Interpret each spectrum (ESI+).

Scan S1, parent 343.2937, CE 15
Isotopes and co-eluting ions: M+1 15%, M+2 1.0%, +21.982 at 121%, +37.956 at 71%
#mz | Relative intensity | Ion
270.7477 | 0.03 | 
257.0898 | 0.01 | 
242.2375 | 0.04 | 
241.2346 | 0.18 | 
240.2301 | 1.00 | C15H30NO+
226.2089 | 0.02 | 
224.0773 | 0.01 | 
221.0960 | 0.02 | 
199.9726 | 0.02 | 
184.1794 | 0.02 | 
173.0634 | 0.01 | 
158.0958 | 0.01 | 
109.0999 | 0.03 | 
71.0865 | 0.06 | C5H11+
Which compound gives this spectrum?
Composition C19H39N2O3+; not identified further. Class: Carboxylic acids and derivatives. Estimated probability 1.00. It comes off at 618 s.

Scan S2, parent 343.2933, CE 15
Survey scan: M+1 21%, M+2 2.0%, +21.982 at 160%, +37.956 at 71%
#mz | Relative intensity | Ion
241.2351 | 0.26 | 
240.2314 | 1.00 | C15H30NO+
227.2201 | 0.01 | 
226.2212 | 0.02 | 
226.2148 | 0.05 | C14H28NO+
183.1711 | 0.03 | 
95.0864 | 0.03 | 
79.0568 | 0.01 | 
Which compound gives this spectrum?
Composition C19H39N2O3+; not identified further. Class: Carboxylic acids and derivatives. Estimated probability 0.93. It comes off at 591 s.

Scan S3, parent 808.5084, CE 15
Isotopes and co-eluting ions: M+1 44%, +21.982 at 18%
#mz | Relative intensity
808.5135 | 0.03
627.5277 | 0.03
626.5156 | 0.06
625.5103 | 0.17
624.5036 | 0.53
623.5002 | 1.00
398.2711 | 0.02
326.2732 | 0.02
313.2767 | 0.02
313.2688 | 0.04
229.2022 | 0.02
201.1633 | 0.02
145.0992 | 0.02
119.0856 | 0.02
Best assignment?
Lipid: PS 38:6 (C44H74NO10P, [M+H]+). It comes off at 813 s.

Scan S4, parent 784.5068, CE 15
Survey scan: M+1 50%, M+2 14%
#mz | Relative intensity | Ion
784.5049 | 0.09 | C42H75NO10P+ precursor
601.5065 | 0.14 | 
600.5054 | 0.48 | 
599.5007 | 1.00 | C39H67O4+
374.2676 | 0.04 | C23H36NO3+
326.2670 | 0.03 | 
314.2752 | 0.03 | 
313.2718 | 0.34 | C19H37O3+
311.2491 | 0.03 | 
293.0916 | 0.02 | 
145.1011 | 0.02 | 
131.0852 | 0.03 | 
109.1003 | 0.04 | 
95.0844 | 0.03 | 
What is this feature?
Lipid: PS 36:4 (C42H74NO10P, [M+H]+). It comes off at 807 s.

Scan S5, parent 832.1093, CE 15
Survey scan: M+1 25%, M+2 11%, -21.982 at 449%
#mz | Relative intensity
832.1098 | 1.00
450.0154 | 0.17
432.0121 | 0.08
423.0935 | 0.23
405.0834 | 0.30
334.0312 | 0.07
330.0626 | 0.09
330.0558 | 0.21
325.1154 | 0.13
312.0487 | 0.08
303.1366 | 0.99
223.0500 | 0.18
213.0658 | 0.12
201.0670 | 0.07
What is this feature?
Acetyl-CoA, CC(=O)SCCNC(=O)CCNC(=O)C(O)C(C)(C)COP(=O)(O)OP(=O)(O)OCC1OC(n2cnc3c(N)ncnc32)C(O)C1OP(=O)(O)O or a close isomer (C23H38N7O17P3S, [M+Na]+). Class: Fatty Acyls. Estimated probability 0.98. It comes off at 261 s.
Ranked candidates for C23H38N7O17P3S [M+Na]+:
Acetyl-CoA, CC(=O)SCCNC(=O)CCNC(=O)C(O)C(C)(C)COP(=O)(O)OP(=O)(O)OCC1OC(n2cnc3c(N)ncnc32)C(O)C1OP(=O)(O)O: 0.42
CC(=O)SCCNC(=O)CCNC(=O)C(O)C(C)(C)COP(=O)(O)OP(=O)(O)OCC1OC(n2cnc3c(N)ncnc32)C(OP(=O)(O)O)C1O: 0.06
something else: 0.52

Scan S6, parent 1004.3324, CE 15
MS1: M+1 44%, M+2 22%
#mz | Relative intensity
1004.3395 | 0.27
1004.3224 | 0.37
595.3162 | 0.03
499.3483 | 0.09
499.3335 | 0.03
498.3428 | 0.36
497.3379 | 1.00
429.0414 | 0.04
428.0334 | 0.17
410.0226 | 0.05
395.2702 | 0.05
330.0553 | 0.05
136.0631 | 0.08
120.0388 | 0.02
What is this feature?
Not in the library, but it fragments like Linoleoyl-CoA (CCCCCC=CCC=CCCCCCCCC(=O)SCCN=C(O)CCN=C(O)C(O)C(C)(C)COP(=O)(O)OP(=O)(O)OCC1OC(n2cnc3c(N)ncnc32)C(O)C1OP(=O)(O)O) offset by -26.0157 = -C2H2. (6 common, 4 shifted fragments) Ion C37H65N7O17P3S+, neutral C37H64N7O17P3S. Suggests C2H2 fewer. The scaffold is a hypothesis. It comes off at 627 s.

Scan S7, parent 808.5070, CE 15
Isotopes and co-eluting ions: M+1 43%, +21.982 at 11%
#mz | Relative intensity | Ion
808.4985 | 0.03 | 
627.5360 | 0.05 | C41H71O4+
626.5182 | 0.05 | 
625.5223 | 0.03 | 
625.5093 | 0.09 | 
624.5075 | 0.60 | 
623.5006 | 1.00 | 
393.2384 | 0.03 | 
385.2703 | 0.02 | 
341.3157 | 0.05 | C25H41+
341.3060 | 0.04 | 
208.0000 | 0.04 | 
145.1010 | 0.03 | 
119.0851 | 0.03 | 
Best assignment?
Fragments are those of a phosphatidylserine. Mass fits PS 38:6, C44H74NO10P, as [M+H]+. Sum composition; the individual chains are not resolved. It comes off at 780 s.

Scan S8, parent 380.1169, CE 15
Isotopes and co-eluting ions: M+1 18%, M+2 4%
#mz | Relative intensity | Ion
317.1917 | 0.26 | 
210.8535 | 0.24 | 
144.0662 | 0.37 | C6H10NO3+
144.0625 | 0.15 | 
139.0561 | 0.15 | 
138.0548 | 1.00 | C7H8NO2+
136.0603 | 0.58 | C4H10NO4+
130.0869 | 0.15 | C6H12NO2+
126.0545 | 0.20 | C6H8NO2+
99.0568 | 0.17 | 
97.0286 | 0.15 | C5H5O2+
96.0471 | 0.31 | 
96.0414 | 0.17 | 
84.0450 | 0.44 | C4H6NO+
What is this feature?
C14H22NO11+; most likely C14H21NO11 as [M+H]+. No structure assigned. Class: Organooxygen compounds. Estimated probability 0.90. It comes off at 878 s.
Ranked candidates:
CC(=O)NC1C(O)OC(CO)C(O)C1OC1OC(C(=O)O)=CC(O)C1O as [M+H]+: 0.31
CC(=O)NC1C(O)OC(CO)C(OC2OC(C(=O)O)=CC(O)C2O)C1O as [M+H]+: 0.19
beta-GlcpA-(1->3)-GalpNAc, CC(=O)NC1C(O)OC(CO)C(O)C1OC1OC(C(=O)O)C(O)C(O)C1O as [M+H-H2O]+: 0.06
something else: 0.44

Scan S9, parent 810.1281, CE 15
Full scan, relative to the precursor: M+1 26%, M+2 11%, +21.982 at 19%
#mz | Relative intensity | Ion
810.1296 | 0.37 | C23H39N7O17P3S+ precursor
429.0380 | 0.02 | 
428.0351 | 0.20 | 
410.0247 | 0.02 | 
330.0573 | 0.02 | 
305.1394 | 0.02 | 
305.1309 | 0.02 | 
304.1388 | 0.16 | 
303.1362 | 1.00 | 
201.0680 | 0.05 | 
184.0966 | 0.02 | 
159.0585 | 0.07 | C6H11N2OS+
136.0618 | 0.09 | 
99.0559 | 0.02 | C4H7N2O+
What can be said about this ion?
Acetyl-CoA, C23H38N7O17P3S, [M+H]+, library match (level 2). SMILES CC(=O)SCCNC(=O)CCNC(=O)C(O)C(C)(C)COP(=O)(O)OP(=O)(O)OCC1OC(n2cnc3c(N)ncnc32)C(O)C1OP(=O)(O)O. Class: Lipids and lipid-like molecules > Fatty Acyls. It comes off at 258 s.

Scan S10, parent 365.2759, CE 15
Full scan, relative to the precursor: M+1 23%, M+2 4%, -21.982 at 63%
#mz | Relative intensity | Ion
365.2742 | 0.60 | C19H38N2NaO3+ precursor
362.0203 | 0.14 | 
346.3112 | 0.12 | 
329.1638 | 0.14 | 
308.2790 | 0.11 | 
308.2733 | 0.31 | 
307.2694 | 0.83 | C17H36N2NaO+ loss of C2H2O2
263.2192 | 0.12 | 
262.2147 | 0.58 | 
241.2345 | 0.17 | 
240.2316 | 1.00 | C15H30NO+
216.7983 | 0.12 | 
214.9675 | 0.16 | 
177.0082 | 0.13 | 
Which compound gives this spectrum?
Lauramidopropyl betaine, CCCCCCCCCCCC(=O)NCCC[N+](C)(C)CC(=O)[O-] or a close isomer (C19H38N2O3, [M+Na]+). Estimated probability 1.00. It comes off at 590 s.
Ranked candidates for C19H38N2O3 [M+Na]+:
Lauramidopropyl betaine, CCCCCCCCCCCC(=O)NCCC[N+](C)(C)CC(=O)[O-]: 1.00
something else: 0.00

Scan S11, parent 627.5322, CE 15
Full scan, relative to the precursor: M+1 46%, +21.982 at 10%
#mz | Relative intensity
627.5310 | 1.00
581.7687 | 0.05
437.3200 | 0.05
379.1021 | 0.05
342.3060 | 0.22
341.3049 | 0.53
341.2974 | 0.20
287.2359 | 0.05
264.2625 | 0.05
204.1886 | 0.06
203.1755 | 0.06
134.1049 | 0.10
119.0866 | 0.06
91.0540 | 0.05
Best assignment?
Unassigned. It comes off at 730 s.

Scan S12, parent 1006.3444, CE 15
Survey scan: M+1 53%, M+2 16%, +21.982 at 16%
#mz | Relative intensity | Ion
1006.3452 | 0.46 | C37H67N7O17P3S+ precursor
501.3544 | 0.07 | 
500.3553 | 0.35 | 
499.3534 | 1.00 | 
498.3420 | 0.08 | 
428.0354 | 0.20 | 
428.0260 | 0.08 | 
398.2859 | 0.03 | 
397.2869 | 0.06 | 
330.0558 | 0.03 | 
262.1270 | 0.03 | 
261.1248 | 0.06 | 
159.0596 | 0.05 | C6H11N2OS+
136.0612 | 0.08 | 
Annotation?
Palmityl-CoA, CCCCCCCCCCCCCCCC(=O)SCCNC(=O)CCNC(=O)C(O)C(C)(C)COP(=O)(O)OP(=O)(O)OCC1OC(n2cnc3c(N)ncnc32)C(O)C1OP(=O)(O)O or a close isomer (C37H66N7O17P3S, [M+H]+). Class: Fatty Acyls. Estimated probability 0.97. It comes off at 666 s.
Ranked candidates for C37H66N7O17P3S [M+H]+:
Palmityl-CoA, CCCCCCCCCCCCCCCC(=O)SCCNC(=O)CCNC(=O)C(O)C(C)(C)COP(=O)(O)OP(=O)(O)OCC1OC(n2cnc3c(N)ncnc32)C(O)C1OP(=O)(O)O: 0.23
methylpentadecanoyl-CoA, CCCCCCCCCCCCCC(C)C(=O)SCCNC(=O)CCNC(=O)C(O)C(C)(C)COP(=O)(O)OP(=O)(O)OCC1OC(n2cnc3c(N)ncnc32)C(O)C1OP(=O)(O)O: 0.07
CCCCCCCCCC(C)CCCCC(=O)SCCNC(=O)CCNC(=O)C(O)C(C)(C)COP(=O)(O)OP(=O)(O)OCC1OC(n2cnc3c(N)ncnc32)C(O)C1OP(=O)(O)O: 0.04
CCCC(C)CCCCCCCCCCC(=O)SCCNC(=O)CCNC(=O)C(O)C(C)(C)COP(=O)(O)OP(=O)(O)OCC1OC(n2cnc3c(N)ncnc32)C(O)C1OP(=O)(O)O: 0.03
something else: 0.63

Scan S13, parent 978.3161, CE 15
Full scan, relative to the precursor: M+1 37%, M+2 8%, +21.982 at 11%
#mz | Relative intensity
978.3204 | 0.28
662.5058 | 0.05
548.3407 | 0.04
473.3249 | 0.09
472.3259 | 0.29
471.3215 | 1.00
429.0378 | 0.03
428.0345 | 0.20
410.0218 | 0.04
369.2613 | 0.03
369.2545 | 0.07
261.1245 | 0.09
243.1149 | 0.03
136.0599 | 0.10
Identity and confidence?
C35H63N7O17P3S+; most likely C35H62N7O17P3S as [M+H]+. No structure assigned. Class: Fatty Acyls. Estimated probability 0.90. It comes off at 616 s.
Ranked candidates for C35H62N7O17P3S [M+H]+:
myristoylCoA, CCCCCCCCCCCCCC(=O)SCCNC(=O)CCNC(=O)C(O)C(C)(C)COP(=O)(O)OP(=O)(O)OCC1OC(n2cnc3c(N)ncnc32)C(O)C1OP(=O)(O)O: 0.05
CCCCCCCCCC(C)CCC(=O)SCCNC(=O)CCNC(=O)C(O)C(C)(C)COP(=O)(O)OP(=O)(O)OCC1OC(n2cnc3c(N)ncnc32)C(O)C1OP(=O)(O)O: 0.04
CCCCCCC(C)CCCCCC(=O)SCCNC(=O)CCNC(=O)C(O)C(C)(C)COP(=O)(O)OP(=O)(O)OCC1OC(n2cnc3c(N)ncnc32)C(O)C1OP(=O)(O)O: 0.03
something else: 0.88

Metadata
Instrument: Waters SYNAPT G2-S
